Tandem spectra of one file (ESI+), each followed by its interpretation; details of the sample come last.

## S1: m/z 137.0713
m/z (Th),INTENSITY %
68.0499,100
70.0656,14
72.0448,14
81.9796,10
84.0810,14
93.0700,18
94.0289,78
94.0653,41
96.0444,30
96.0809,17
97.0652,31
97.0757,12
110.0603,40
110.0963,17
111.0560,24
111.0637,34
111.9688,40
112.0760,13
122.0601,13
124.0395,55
The ion is C7H9N2O+. Confidence 0.91. RT = 100 s.
Annotated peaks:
  111.0560 C5H7N2O+ loss of C2H2
  110.0603 C6H8NO+ loss of HCN
  97.0652 C6H9O+ loss of CN2
  96.0444 C5H6NO+ loss of C2H3N
  94.0653 C6H8N+ loss of HNCO
  94.0289 C5H4NO+ loss of C2H5N
  72.0448 C3H6NO+ loss of C4H3N
  70.0656 C4H8N+ loss of C3HNO
  68.0499 C4H6N+ loss of C3H3NO

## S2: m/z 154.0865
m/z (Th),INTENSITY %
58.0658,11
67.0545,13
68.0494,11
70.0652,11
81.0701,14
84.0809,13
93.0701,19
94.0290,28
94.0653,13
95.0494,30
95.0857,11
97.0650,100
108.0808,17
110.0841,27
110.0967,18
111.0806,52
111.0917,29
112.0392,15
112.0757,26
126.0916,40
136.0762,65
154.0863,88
The ion is C8H12NO2+. Confidence 1.00. RT = 104 s.
Annotated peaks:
  154.0863 C8H12NO2+ (precursor)
  136.0762 C8H10NO+ loss of H2O
  126.0916 C7H12NO+ loss of CO
  112.0757 C6H10NO+ loss of C2H2O
  112.0392 C5H6NO2+ loss of C3H6
  111.0806 C7H11O+ loss of HNCO
  110.0967 C7H12N+ loss of CO2
  108.0808 C7H10N+ loss of CH2O2
  97.0650 C6H9O+ loss of C2H3NO
  95.0857 C7H11+ loss of CHNO2
  95.0494 C6H7O+ loss of C2H5NO
  94.0653 C6H8N+ loss of C2H4O2
  94.0290 C5H4NO+ loss of C3H8O
  93.0701 C7H9+ loss of CH3NO2
  84.0809 C5H10N+ loss of C3H2O2
  81.0701 C6H9+ loss of C2H3NO2
  70.0652 C4H8N+ loss of C4H4O2
  68.0494 C4H6N+ loss of C4H6O2
  67.0545 C5H7+ loss of C3H5NO2
  58.0658 C3H8N+ loss of C5H4O2

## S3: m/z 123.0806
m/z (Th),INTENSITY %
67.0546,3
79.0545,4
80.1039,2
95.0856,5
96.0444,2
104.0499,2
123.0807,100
Ion C8H11O+, likely [M+H]+ of C8H10O; structure open. Confidence 0.95. RT = 101 s.
Annotated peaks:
  123.0807 C8H11O+ (precursor)
  95.0856 C7H11+ loss of CO
  79.0545 C6H7+ loss of C2H4O
  67.0546 C5H7+ loss of C3H4O

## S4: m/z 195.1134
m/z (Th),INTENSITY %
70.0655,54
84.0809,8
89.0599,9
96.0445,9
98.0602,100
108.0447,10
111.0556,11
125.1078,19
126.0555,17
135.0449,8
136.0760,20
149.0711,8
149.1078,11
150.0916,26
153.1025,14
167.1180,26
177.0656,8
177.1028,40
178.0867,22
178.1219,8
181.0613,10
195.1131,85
The ion is C10H15N2O2+. Confidence 1.00. RT = 105 s.
Annotated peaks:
  195.1131 C10H15N2O2+ (precursor)
  178.0867 C10H12NO2+ loss of NH3
  177.1028 C10H13N2O+ loss of H2O
  167.1180 C9H15N2O+ loss of CO
  153.1025 C8H13N2O+ loss of C2H2O
  150.0916 C9H12NO+ loss of CH3NO
  149.1078 C9H13N2+ loss of CH2O2
  149.0711 C8H9N2O+ loss of C2H6O
  136.0760 C8H10NO+ loss of C2H5NO
  135.0449 C8H7O2+ loss of C2H8N2
  126.0555 C6H8NO2+ loss of C4H7N
  125.1078 C7H13N2+ loss of C3H2O2
  111.0556 C5H7N2O+ loss of C5H8O
  108.0447 C6H6NO+ loss of C4H9NO
  98.0602 C5H8NO+ loss of C5H7NO
  96.0445 C5H6NO+ loss of C5H9NO
  84.0809 C5H10N+
  70.0655 C4H8N+

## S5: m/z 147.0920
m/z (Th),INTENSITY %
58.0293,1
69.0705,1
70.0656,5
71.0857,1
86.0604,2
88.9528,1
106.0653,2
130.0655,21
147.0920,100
The ion is C9H11N2+. Confidence 1.00. RT = 99 s.
Annotated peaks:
  147.0920 C9H11N2+ (precursor)
  130.0655 C9H8N+ loss of NH3
  106.0653 C7H8N+ loss of C2H3N
  70.0656 C4H8N+ loss of C5H3N
  69.0705 C5H9+ loss of C4H2N2

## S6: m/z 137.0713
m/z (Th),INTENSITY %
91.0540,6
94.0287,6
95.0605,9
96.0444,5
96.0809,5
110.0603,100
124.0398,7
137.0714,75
The ion is C7H9N2O+. Confidence 0.99. RT = 100 s.
Annotated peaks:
  137.0714 C7H9N2O+ (precursor)
  110.0603 C6H8NO+ loss of HCN
  96.0444 C5H6NO+ loss of C2H3N
  95.0605 C5H7N2+ loss of C2H2O
  94.0287 C5H4NO+ loss of C2H5N

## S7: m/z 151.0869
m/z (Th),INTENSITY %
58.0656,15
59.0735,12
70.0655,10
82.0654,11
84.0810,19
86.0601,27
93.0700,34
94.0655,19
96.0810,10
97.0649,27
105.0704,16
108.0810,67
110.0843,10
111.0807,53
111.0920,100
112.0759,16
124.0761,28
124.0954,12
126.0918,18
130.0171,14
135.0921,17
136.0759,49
The ion is C8H11N2O+. Confidence 0.97. RT = 106 s.
Annotated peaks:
  124.0761 C7H10NO+ loss of HCN
  112.0759 C6H10NO+ loss of C2HN
  111.0807 C7H11O+ loss of CN2
  108.0810 C7H10N+ loss of HNCO
  97.0649 C6H9O+ loss of C2H2N2
  96.0810 C6H10N+ loss of C2HNO
  94.0655 C6H8N+ loss of C2H3NO
  93.0700 C7H9+ loss of CH2N2O
  86.0601 C4H8NO+ loss of C4H3N
  84.0810 C5H10N+ loss of C3HNO
  82.0654 C5H8N+ loss of C3H3NO
  70.0655 C4H8N+ loss of C4H3NO
  58.0656 C3H8N+ loss of C5H3NO
Candidates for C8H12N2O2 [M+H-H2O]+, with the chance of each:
  Hexamethylene diisocyanate, O=C=NCCCCCCN=C=O (13%)
  something else (87%)

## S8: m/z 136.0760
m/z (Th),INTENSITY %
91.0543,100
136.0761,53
The ion is C8H10NO+. Confidence 1.00. RT = 106 s.
Annotated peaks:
  136.0761 C8H10NO+ (precursor)
  91.0543 C7H7+ loss of CH3NO

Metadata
Organism or sample type: Homo sapiens
MS platform: Q Exactive
Sample: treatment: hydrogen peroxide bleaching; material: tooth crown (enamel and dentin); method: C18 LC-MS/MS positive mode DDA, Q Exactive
Study: phase 3 300 human teeth samples
